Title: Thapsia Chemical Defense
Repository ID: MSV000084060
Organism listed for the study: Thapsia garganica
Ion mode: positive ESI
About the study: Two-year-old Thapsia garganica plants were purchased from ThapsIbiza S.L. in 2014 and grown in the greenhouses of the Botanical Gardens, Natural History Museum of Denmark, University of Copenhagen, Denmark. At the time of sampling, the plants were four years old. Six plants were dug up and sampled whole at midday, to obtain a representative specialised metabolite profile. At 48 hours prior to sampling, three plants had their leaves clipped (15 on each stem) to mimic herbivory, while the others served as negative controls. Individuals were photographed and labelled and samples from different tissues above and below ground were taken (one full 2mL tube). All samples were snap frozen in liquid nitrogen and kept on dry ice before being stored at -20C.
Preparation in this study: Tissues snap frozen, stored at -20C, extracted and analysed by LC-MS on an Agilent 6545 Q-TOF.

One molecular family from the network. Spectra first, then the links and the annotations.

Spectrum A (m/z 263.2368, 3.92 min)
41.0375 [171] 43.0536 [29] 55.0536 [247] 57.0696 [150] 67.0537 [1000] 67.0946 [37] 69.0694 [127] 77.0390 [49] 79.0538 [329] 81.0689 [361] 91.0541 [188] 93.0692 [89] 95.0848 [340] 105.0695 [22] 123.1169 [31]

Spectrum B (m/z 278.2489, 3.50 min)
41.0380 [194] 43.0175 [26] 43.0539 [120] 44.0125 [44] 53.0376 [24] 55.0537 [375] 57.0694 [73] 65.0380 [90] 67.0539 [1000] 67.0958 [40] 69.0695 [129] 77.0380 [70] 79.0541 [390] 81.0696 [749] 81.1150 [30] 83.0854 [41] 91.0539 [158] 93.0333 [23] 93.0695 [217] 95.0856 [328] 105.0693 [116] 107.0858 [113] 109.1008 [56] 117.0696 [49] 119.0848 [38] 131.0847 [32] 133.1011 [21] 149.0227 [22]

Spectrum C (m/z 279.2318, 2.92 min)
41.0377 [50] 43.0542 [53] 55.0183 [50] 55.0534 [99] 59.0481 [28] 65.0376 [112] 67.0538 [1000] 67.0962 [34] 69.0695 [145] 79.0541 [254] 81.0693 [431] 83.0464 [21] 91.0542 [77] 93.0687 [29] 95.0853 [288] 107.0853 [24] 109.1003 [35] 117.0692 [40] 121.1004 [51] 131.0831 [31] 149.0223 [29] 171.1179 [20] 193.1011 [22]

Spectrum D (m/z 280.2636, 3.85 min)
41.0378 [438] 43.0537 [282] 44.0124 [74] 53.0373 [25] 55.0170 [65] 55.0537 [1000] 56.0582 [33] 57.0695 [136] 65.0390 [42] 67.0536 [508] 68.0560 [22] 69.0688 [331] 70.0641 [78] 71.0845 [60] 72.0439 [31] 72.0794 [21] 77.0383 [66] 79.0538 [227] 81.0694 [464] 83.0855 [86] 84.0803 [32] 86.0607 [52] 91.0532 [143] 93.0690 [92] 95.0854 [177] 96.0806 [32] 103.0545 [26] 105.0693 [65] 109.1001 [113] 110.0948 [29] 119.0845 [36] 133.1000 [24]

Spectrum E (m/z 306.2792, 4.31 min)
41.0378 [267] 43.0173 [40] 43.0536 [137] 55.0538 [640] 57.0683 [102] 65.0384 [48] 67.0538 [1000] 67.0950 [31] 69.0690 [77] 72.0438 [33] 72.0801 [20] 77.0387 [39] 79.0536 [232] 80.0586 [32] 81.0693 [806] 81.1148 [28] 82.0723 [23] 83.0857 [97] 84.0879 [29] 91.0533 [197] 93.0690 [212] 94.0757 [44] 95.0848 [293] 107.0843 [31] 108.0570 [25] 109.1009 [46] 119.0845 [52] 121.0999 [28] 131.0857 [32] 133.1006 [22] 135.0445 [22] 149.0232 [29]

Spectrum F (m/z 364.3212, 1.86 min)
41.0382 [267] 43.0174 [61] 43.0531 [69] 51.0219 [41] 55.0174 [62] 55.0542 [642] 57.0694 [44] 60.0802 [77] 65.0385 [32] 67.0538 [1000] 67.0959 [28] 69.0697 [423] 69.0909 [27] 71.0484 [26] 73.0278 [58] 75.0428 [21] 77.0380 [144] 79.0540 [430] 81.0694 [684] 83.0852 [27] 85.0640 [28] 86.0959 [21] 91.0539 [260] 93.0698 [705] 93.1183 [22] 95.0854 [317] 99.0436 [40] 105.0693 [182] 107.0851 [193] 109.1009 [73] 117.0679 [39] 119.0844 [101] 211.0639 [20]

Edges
C - B: 0.9829 (+O -HN)
E - B: 28.0303 (+C2H4)
F - B: 86.0724 (+C5H10O)
B - A: 15.0121 (+HN)
D - B: 2.0147 (+H2)

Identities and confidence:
C: FA 18:3, C18H30O2, [M+H]+ (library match).
B: Ion formula C18H32NO+; adduct and structure open.
E: Ion formula C20H36NO+; adduct and structure open.
F: Peaks explained: 93.0698 C7H9+, 81.0694 C6H9+, 79.0540 C6H7+, 69.0697 C5H9+, 67.0538 C5H7+, 55.0542 C4H7+. Ion C23H42NO2+, likely [M]+ of C23H42NO2; structure open. Class: Organonitrogen compounds. Confidence 0.92.
A: Fragments: 95.0848 C7H11+, 81.0689 C6H9+, 79.0538 C6H7+, 67.0537 C5H7+. Ion formula C18H31O+; adduct and structure open. Confidence 1.00.
D: Ion formula C18H34NO+; adduct and structure open.
